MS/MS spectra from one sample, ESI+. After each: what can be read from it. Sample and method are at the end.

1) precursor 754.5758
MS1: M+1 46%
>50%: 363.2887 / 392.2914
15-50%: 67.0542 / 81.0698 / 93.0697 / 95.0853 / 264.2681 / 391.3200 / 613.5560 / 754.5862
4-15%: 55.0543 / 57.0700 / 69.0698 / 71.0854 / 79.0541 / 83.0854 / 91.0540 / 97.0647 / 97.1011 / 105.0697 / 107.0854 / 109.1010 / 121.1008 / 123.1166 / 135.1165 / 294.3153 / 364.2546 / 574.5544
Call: C43H81NO7P+; most likely C43H80NO7P as [M+H]+. No structure assigned. Estimated probability 0.99. RT = 9.0 min Energy setting: 32.
Annotated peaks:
- 613.5560 C41H73O3+
- 574.5544 C38H72NO2+
- 392.2914 C20H43NO4P+
- 391.3200 C25H43O3+
- 363.2887 C23H39O3+
- 294.3153 C20H40N+
- 264.2681 C18H34N+
- 135.1165 C10H15+
- 109.1010 C8H13+
- 107.0854 C8H11+
- 105.0697 C8H9+
- 97.1011 C7H13+
- 97.0647 C6H9O+
- 95.0853 C7H11+
- 93.0697 C7H9+
- 91.0540 C7H7+
- 83.0854 C6H11+
- 81.0698 C6H9+
- 79.0541 C6H7+
- 71.0854 C5H11+
- 69.0698 C5H9+
- 67.0542 C5H7+
- 57.0700 C4H9+
- 55.0543 C4H7+

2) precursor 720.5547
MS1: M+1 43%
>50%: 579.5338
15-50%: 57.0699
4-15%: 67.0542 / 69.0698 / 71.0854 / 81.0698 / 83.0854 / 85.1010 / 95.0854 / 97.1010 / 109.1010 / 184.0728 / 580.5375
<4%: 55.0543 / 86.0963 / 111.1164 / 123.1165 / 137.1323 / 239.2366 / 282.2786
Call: Ion formula C39H79NO8P+; adduct and structure open. Estimated probability 1.00. RT = 9.0 min Energy setting: 32.
Annotated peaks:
- 579.5338 C37H71O4+
- 184.0728 C5H15NO4P+
- 109.1010 C8H13+
- 97.1010 C7H13+
- 95.0854 C7H11+
- 85.1010 C6H13+
- 83.0854 C6H11+
- 81.0698 C6H9+
- 71.0854 C5H11+
- 69.0698 C5H9+
- 67.0542 C5H7+
- 57.0699 C4H9+

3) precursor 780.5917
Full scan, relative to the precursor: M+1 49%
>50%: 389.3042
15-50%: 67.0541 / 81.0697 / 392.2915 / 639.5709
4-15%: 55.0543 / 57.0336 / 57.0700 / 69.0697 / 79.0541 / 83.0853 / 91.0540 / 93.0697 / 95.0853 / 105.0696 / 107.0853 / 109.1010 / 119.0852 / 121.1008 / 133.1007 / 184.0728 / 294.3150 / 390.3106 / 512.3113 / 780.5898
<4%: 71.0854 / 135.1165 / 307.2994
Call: Ion formula C45H83NO7P+; adduct and structure open. Estimated probability 1.00. RT = 9.0 min Energy setting: 32.
Annotated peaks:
- 780.5898 C45H83NO7P+ precursor
- 639.5709 C43H75O3+
- 512.3113 C27H47NO6P+
- 392.2915 C20H43NO4P+
- 390.3106 C21H45NO3P+
- 389.3042 C25H41O3+
- 294.3150 C20H40N+
- 184.0728 C5H15NO4P+
- 133.1007 C10H13+
- 119.0852 C9H11+
- 109.1010 C8H13+
- 107.0853 C8H11+
- 105.0696 C8H9+
- 95.0853 C7H11+
- 93.0697 C7H9+
- 91.0540 C7H7+
- 83.0853 C6H11+
- 81.0697 C6H9+
- 79.0541 C6H7+
- 69.0697 C5H9+
- 67.0541 C5H7+
- 57.0700 C4H9+
- 57.0336 C3H5O+
- 55.0543 C4H7+

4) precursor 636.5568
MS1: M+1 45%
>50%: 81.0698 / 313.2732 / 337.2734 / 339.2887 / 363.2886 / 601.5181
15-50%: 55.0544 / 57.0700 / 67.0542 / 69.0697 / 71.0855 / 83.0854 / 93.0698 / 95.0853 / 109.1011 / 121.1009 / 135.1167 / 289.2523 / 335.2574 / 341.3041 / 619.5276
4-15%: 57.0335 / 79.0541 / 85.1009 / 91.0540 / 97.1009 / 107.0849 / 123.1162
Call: diacylglycerol; DG 36:3; C39H70O5; [M+NH4]+. RT = 9.0 min Energy setting: 32.
Annotated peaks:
- 619.5276 C39H71O5+ loss of NH3
- 601.5181 C39H69O4+ loss of H2O + NH3
- 363.2886 C23H39O3+
- 341.3041 C21H41O3+
- 339.2887 C21H39O3+
- 337.2734 C21H37O3+
- 335.2574 C21H35O3+
- 313.2732 C19H37O3+
- 289.2523 C20H33O+
- 135.1167 C10H15+
- 109.1011 C8H13+
- 107.0849 C8H11+
- 97.1009 C7H13+
- 95.0853 C7H11+
- 93.0698 C7H9+
- 91.0540 C7H7+
- 85.1009 C6H13+
- 83.0854 C6H11+
- 81.0698 C6H9+
- 79.0541 C6H7+
- 71.0855 C5H11+
- 69.0697 C5H9+
- 67.0542 C5H7+
- 57.0700 C4H9+
- 57.0335 C3H5O+
- 55.0544 C4H7+

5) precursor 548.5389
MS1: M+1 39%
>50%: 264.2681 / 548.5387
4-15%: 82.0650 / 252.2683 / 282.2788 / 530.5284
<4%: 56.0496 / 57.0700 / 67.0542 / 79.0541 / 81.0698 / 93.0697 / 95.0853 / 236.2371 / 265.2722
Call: Ion formula C36H70NO2+; adduct and structure open. Estimated probability 1.00. RT = 9.0 min Energy setting: 32.
Annotated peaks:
- 548.5387 C36H70NO2+ precursor
- 530.5284 C36H68NO+ loss of H2O
- 282.2788 C18H36NO+
- 264.2681 C18H34N+
- 252.2683 C17H34N+
- 82.0650 C5H8N+

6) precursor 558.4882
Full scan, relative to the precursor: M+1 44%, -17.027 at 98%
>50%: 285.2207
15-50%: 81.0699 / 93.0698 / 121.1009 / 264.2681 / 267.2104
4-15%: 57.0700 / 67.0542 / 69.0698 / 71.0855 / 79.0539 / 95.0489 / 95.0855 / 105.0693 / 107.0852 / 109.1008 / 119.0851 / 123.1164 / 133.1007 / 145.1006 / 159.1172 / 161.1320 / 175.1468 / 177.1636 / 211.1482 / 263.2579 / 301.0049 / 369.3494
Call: Ion formula C36H64NO3+; adduct and structure open. Estimated probability 0.98. RT = 9.0 min Energy setting: 32.
Annotated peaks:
- 369.3494 C27H45+
- 285.2207 C20H29O+
- 267.2104 C20H27+
- 264.2681 C18H34N+
- 211.1482 C16H19+
- 177.1636 C13H21+
- 175.1468 C13H19+
- 161.1320 C12H17+
- 159.1172 C12H15+
- 145.1006 C11H13+
- 133.1007 C10H13+
- 119.0851 C9H11+
- 109.1008 C8H13+
- 107.0852 C8H11+
- 105.0693 C8H9+
- 95.0855 C7H11+
- 95.0489 C6H7O+
- 93.0698 C7H9+
- 81.0699 C6H9+
- 79.0539 C6H7+
- 71.0855 C5H11+
- 69.0698 C5H9+
- 67.0542 C5H7+
- 57.0700 C4H9+

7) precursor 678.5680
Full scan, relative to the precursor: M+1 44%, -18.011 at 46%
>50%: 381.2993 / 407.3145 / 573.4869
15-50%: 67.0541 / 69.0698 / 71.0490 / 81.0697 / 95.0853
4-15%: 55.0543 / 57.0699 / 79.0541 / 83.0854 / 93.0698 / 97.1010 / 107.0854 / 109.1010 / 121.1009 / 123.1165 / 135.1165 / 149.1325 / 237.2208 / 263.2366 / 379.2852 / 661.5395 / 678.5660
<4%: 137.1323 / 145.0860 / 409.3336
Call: C41H76NO6+; most likely C41H72O6 as [M+NH4]+. No structure assigned. Estimated probability 0.96. RT = 9.1 min Energy setting: 32.
Annotated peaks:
- 678.5660 C41H76NO6+ precursor
- 661.5395 C41H73O6+ loss of NH3
- 573.4869 C37H65O4+
- 407.3145 C25H43O4+
- 381.2993 C23H41O4+
- 379.2852 C23H39O4+
- 263.2366 C18H31O+
- 237.2208 C16H29O+
- 149.1325 C11H17+
- 135.1165 C10H15+
- 109.1010 C8H13+
- 107.0854 C8H11+
- 97.1010 C7H13+
- 95.0853 C7H11+
- 93.0698 C7H9+
- 83.0854 C6H11+
- 81.0697 C6H9+
- 79.0541 C6H7+
- 71.0490 C4H7O+
- 69.0698 C5H9+
- 67.0541 C5H7+
- 57.0699 C4H9+
- 55.0543 C4H7+

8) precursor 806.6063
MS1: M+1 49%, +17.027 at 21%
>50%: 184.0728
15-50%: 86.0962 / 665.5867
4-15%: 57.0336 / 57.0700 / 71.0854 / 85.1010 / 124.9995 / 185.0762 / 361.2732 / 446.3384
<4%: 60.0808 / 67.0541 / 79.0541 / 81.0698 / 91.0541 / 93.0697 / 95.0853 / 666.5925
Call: Ion formula C47H85NO7P+; adduct and structure open. Estimated probability 0.96. RT = 9.1 min Energy setting: 32.
Annotated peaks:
- 665.5867 C45H77O3+
- 446.3384 C24H49NO4P+
- 361.2732 C23H37O3+
- 184.0728 C5H15NO4P+
- 124.9995 C2H6O4P+
- 86.0962 C5H12N+
- 85.1010 C6H13+
- 71.0854 C5H11+
- 57.0700 C4H9+
- 57.0336 C3H5O+

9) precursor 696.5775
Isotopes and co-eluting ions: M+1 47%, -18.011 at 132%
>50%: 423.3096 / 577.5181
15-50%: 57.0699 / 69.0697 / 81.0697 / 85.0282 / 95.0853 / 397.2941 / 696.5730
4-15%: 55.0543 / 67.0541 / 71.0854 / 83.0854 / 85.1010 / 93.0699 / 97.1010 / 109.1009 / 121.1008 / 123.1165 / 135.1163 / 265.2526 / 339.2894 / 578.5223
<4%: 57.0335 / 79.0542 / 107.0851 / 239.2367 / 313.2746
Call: Ion formula C41H78NO7+; adduct and structure open. Class: Glycerolipids. Estimated probability 0.98. RT = 9.1 min Energy setting: 32.
Annotated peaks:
- 696.5730 C41H78NO7+ precursor
- 577.5181 C37H69O4+
- 423.3096 C25H43O5+
- 397.2941 C23H41O5+
- 339.2894 C21H39O3+
- 265.2526 C18H33O+
- 135.1163 C10H15+
- 109.1009 C8H13+
- 97.1010 C7H13+
- 95.0853 C7H11+
- 93.0699 C7H9+
- 85.1010 C6H13+
- 85.0282 C4H5O2+
- 83.0854 C6H11+
- 81.0697 C6H9+
- 71.0854 C5H11+
- 69.0697 C5H9+
- 67.0541 C5H7+
- 57.0699 C4H9+
- 55.0543 C4H7+

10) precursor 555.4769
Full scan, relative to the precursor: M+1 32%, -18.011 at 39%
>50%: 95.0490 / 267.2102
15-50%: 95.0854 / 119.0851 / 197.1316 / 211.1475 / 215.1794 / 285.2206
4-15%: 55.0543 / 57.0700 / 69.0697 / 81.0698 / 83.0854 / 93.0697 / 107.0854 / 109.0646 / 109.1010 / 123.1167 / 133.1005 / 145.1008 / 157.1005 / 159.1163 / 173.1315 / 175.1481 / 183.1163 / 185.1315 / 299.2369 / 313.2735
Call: Tentative composition C37H63O3+. Estimated probability 0.68. RT = 9.1 min Energy setting: 32.
Annotated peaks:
- 313.2735 C19H37O3+
- 299.2369 C21H31O+
- 285.2206 C20H29O+
- 267.2102 C20H27+
- 215.1794 C16H23+
- 211.1475 C16H19+
- 197.1316 C15H17+
- 185.1315 C14H17+
- 183.1163 C14H15+
- 175.1481 C13H19+
- 173.1315 C13H17+
- 159.1163 C12H15+
- 157.1005 C12H13+
- 145.1008 C11H13+
- 133.1005 C10H13+
- 119.0851 C9H11+
- 109.1010 C8H13+
- 109.0646 C7H9O+
- 107.0854 C8H11+
- 95.0854 C7H11+
- 95.0490 C6H7O+
- 93.0697 C7H9+
- 83.0854 C6H11+
- 81.0698 C6H9+
- 69.0697 C5H9+
- 57.0700 C4H9+
- 55.0543 C4H7+

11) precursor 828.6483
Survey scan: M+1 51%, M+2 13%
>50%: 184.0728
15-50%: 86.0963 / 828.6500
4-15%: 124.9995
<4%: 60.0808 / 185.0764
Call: Ion formula C47H91NO8P+; adduct and structure open. Class: Glycerophospholipids. Estimated probability 1.00. RT = 9.1 min Energy setting: 32.
Annotated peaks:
- 828.6500 C47H91NO8P+ precursor
- 184.0728 C5H15NO4P+
- 124.9995 C2H6O4P+
- 86.0963 C5H12N+

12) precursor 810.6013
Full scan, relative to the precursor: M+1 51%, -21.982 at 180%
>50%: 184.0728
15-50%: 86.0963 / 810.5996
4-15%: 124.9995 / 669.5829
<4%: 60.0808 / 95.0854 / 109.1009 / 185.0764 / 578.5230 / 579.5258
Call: Ion formula C46H85NO8P+; adduct and structure open. Estimated probability 0.99. RT = 9.1 min Energy setting: 32.
Annotated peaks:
- 810.5996 C46H85NO8P+ precursor
- 669.5829 C44H77O4+
- 184.0728 C5H15NO4P+
- 124.9995 C2H6O4P+
- 86.0963 C5H12N+

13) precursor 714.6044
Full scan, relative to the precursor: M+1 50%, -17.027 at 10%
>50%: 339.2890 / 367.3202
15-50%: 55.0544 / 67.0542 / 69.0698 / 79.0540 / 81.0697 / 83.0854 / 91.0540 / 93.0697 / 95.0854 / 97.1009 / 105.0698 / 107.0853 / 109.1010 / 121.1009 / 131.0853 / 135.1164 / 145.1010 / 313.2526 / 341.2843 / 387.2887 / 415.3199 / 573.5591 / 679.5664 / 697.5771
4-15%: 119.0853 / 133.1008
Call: Level 3: DG 42:6 | C45H76O5 | [M+NH4]+. RT = 9.1 min Energy setting: 32.
Annotated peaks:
- 697.5771 C45H77O5+ loss of NH3
- 679.5664 C45H75O4+ loss of H2O + NH3
- 573.5591 C39H73O2+
- 415.3199 C27H43O3+
- 387.2887 C25H39O3+
- 367.3202 C23H43O3+
- 341.2843 C24H37O+
- 339.2890 C21H39O3+
- 313.2526 C22H33O+
- 145.1010 C11H13+
- 135.1164 C10H15+
- 133.1008 C10H13+
- 131.0853 C10H11+
- 119.0853 C9H11+
- 109.1010 C8H13+
- 107.0853 C8H11+
- 105.0698 C8H9+
- 97.1009 C7H13+
- 95.0854 C7H11+
- 93.0697 C7H9+
- 91.0540 C7H7+
- 83.0854 C6H11+
- 81.0697 C6H9+
- 79.0540 C6H7+
- 69.0698 C5H9+
- 67.0542 C5H7+
- 55.0544 C4H7+

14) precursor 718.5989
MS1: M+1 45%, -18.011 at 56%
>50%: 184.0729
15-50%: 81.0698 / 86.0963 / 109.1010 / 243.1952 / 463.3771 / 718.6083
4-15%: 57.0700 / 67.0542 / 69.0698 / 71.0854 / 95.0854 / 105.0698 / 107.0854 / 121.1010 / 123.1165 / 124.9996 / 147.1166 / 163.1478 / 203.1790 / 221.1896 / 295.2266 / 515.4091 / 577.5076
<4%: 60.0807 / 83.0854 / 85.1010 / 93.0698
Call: Level 4: C44H80NO6+. RT = 9.1 min Energy setting: 32.
Annotated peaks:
- 515.4091 C33H55O4+
- 463.3771 C29H51O4+
- 295.2266 C18H31O3+
- 243.1952 C14H27O3+
- 221.1896 C15H25O+
- 203.1790 C15H23+
- 184.0729 C9H12O4+•
- 163.1478 C12H19+
- 147.1166 C11H15+
- 109.1010 C8H13+
- 107.0854 C8H11+
- 105.0698 C8H9+
- 95.0854 C7H11+
- 81.0698 C6H9+
- 71.0854 C5H11+
- 69.0698 C5H9+
- 67.0542 C5H7+
- 57.0700 C4H9+

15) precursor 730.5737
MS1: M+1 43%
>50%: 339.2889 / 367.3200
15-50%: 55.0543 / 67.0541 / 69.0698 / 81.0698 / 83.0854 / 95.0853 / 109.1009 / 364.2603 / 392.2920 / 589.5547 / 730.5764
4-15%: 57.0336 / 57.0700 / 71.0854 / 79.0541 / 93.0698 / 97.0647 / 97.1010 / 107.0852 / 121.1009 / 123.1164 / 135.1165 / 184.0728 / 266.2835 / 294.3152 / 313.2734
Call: Ion formula C41H81NO7P+; adduct and structure open. Estimated probability 0.99. RT = 9.1 min Energy setting: 32.
Annotated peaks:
- 730.5764 C41H81NO7P+ precursor
- 589.5547 C39H73O3+
- 367.3200 C23H43O3+
- 364.2603 C18H39NO4P+
- 339.2889 C21H39O3+
- 313.2734 C19H37O3+
- 294.3152 C20H40N+
- 266.2835 C18H36N+
- 184.0728 C5H15NO4P+
- 135.1165 C10H15+
- 109.1009 C8H13+
- 107.0852 C8H11+
- 97.1010 C7H13+
- 97.0647 C6H9O+
- 95.0853 C7H11+
- 93.0698 C7H9+
- 83.0854 C6H11+
- 81.0698 C6H9+
- 79.0541 C6H7+
- 71.0854 C5H11+
- 69.0698 C5H9+
- 67.0541 C5H7+
- 57.0700 C4H9+
- 57.0336 C3H5O+
- 55.0543 C4H7+

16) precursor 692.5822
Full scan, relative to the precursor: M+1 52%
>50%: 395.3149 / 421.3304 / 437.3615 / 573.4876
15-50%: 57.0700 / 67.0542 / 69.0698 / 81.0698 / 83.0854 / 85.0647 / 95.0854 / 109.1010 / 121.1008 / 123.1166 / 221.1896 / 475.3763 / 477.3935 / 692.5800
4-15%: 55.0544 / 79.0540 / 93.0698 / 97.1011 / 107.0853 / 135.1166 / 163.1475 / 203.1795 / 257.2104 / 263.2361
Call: Lipid: TG 39:3 (C42H74O6, [M+NH4]+). Sum composition; the individual chains are not resolved. RT = 9.1 min Energy setting: 32.
Annotated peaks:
- 692.5800 C42H78NO6+ precursor
- 573.4876 C37H65O4+
- 477.3935 C30H53O4+
- 475.3763 C30H51O4+
- 437.3615 C27H49O4+
- 421.3304 C26H45O4+
- 395.3149 C24H43O4+
- 263.2361 C18H31O+
- 257.2104 C15H29O3+
- 221.1896 C15H25O+
- 203.1795 C15H23+
- 163.1475 C12H19+
- 135.1166 C10H15+
- 109.1010 C8H13+
- 107.0853 C8H11+
- 97.1011 C7H13+
- 95.0854 C7H11+
- 93.0698 C7H9+
- 85.0647 C5H9O+
- 83.0854 C6H11+
- 81.0698 C6H9+
- 79.0540 C6H7+
- 69.0698 C5H9+
- 67.0542 C5H7+
- 57.0700 C4H9+
- 55.0544 C4H7+

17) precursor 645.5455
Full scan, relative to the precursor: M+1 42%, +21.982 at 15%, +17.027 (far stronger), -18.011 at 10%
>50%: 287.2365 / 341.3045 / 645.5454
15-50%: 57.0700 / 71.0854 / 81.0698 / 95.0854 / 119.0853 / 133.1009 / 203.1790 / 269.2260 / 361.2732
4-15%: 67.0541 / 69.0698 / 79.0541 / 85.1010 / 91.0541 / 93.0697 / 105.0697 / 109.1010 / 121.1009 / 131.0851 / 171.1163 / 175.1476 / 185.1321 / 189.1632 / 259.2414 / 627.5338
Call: Ion formula C41H73O5+; adduct and structure open. Estimated probability 1.00. RT = 9.1 min Energy setting: 32.
Annotated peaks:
- 645.5454 C41H73O5+ precursor
- 627.5338 C41H71O4+ loss of H2O
- 361.2732 C23H37O3+
- 341.3045 C21H41O3+
- 287.2365 C20H31O+
- 269.2260 C20H29+
- 259.2414 C19H31+
- 203.1790 C15H23+
- 189.1632 C14H21+
- 185.1321 C14H17+
- 175.1476 C13H19+
- 171.1163 C13H15+
- 133.1009 C10H13+
- 131.0851 C10H11+
- 119.0853 C9H11+
- 109.1010 C8H13+
- 105.0697 C8H9+
- 95.0854 C7H11+
- 93.0697 C7H9+
- 91.0541 C7H7+
- 85.1010 C6H13+
- 81.0698 C6H9+
- 79.0541 C6H7+
- 71.0854 C5H11+
- 69.0698 C5H9+
- 67.0541 C5H7+
- 57.0700 C4H9+

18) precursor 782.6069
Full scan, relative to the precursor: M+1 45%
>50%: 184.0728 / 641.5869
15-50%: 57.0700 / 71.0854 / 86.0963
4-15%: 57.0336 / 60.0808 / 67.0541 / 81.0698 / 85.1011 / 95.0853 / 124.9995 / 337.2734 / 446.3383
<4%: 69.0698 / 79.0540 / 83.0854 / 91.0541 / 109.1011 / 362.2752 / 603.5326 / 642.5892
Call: Ion formula C45H85NO7P+; adduct and structure open. This ion alone may not settle the call. Estimated probability 0.92. RT = 9.1 min Energy setting: 32.
Annotated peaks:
- 641.5869 C43H77O3+
- 446.3383 C24H49NO4P+
- 337.2734 C21H37O3+
- 184.0728 C5H15NO4P+
- 124.9995 C2H6O4P+
- 95.0853 C7H11+
- 86.0963 C5H12N+
- 85.1011 C6H13+
- 81.0698 C6H9+
- 71.0854 C5H11+
- 67.0541 C5H7+
- 60.0808 C3H10N+
- 57.0700 C4H9+
- 57.0336 C3H5O+

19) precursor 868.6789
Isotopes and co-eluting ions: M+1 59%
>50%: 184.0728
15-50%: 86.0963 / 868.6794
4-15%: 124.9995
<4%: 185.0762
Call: Lipid: PC 42:3 (C50H94NO8P, [M+H]+). Sum composition; the individual chains are not resolved. RT = 9.1 min Energy setting: 32.
Annotated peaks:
- 868.6794 C50H95NO8P+ precursor
- 184.0728 C5H15NO4P+
- 124.9995 C2H6O4P+
- 86.0963 C5H12N+

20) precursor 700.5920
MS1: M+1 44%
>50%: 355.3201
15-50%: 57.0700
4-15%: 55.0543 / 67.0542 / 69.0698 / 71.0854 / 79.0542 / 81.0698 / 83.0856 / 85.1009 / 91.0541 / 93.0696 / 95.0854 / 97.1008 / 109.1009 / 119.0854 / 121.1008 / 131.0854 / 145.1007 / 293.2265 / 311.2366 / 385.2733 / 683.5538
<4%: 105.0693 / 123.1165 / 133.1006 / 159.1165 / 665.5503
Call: C44H78NO5+; most likely C44H74O5 as [M+NH4]+. No structure assigned. Estimated probability 0.96. RT = 9.2 min Energy setting: 32.
Annotated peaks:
- 385.2733 C25H37O3+
- 355.3201 C22H43O3+
- 311.2366 C22H31O+
- 293.2265 C22H29+
- 145.1007 C11H13+
- 131.0854 C10H11+
- 119.0854 C9H11+
- 109.1009 C8H13+
- 97.1008 C7H13+
- 95.0854 C7H11+
- 93.0696 C7H9+
- 91.0541 C7H7+
- 85.1009 C6H13+
- 83.0856 C6H11+
- 81.0698 C6H9+
- 79.0542 C6H7+
- 71.0854 C5H11+
- 69.0698 C5H9+
- 67.0542 C5H7+
- 57.0700 C4H9+
- 55.0543 C4H7+

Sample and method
Organism or sample type: Mus musculus
Mass spectrometer: Thermo Q Exactive HF hybrid Orbitrap
Medium: standard chow diet
Material: liver
Data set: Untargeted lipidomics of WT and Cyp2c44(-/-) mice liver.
